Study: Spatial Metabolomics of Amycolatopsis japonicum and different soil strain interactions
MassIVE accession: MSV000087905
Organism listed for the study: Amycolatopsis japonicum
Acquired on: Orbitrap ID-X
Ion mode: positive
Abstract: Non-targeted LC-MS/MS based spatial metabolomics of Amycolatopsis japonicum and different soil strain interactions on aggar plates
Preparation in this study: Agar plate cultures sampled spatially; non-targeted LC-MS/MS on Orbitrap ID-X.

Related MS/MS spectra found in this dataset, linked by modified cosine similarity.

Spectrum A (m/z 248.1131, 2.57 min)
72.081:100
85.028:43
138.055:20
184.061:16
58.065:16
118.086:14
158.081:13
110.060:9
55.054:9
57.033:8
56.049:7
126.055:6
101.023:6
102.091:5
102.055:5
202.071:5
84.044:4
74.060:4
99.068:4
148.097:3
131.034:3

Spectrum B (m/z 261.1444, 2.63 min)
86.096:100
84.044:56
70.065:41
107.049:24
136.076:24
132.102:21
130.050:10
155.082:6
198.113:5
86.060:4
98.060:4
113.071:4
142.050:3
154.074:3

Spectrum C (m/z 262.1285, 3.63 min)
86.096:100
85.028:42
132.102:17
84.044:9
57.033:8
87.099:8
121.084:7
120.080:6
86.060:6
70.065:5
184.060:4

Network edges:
C - B: 0.984 (+O -HN)
C - A: 14.015 (+CH2)

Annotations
B: C11H20N2O5, [M+H]+: gamma-Glutamylleucine or an isomer (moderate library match). CC(C)CC(NC(=O)CCC(N)C(=O)O)C(=O)O. Class: Organic acids and derivatives > Carboxylic acids and derivatives.
C: Ion C11H20NO6+, likely [M+H]+ of C11H19NO6; structure open. Likely class: Carboxylic acids and derivatives. (p = 0.98)
A: Ion formula C10H18NO6+; adduct and structure open. Likely class: Carboxylic acids and derivatives.
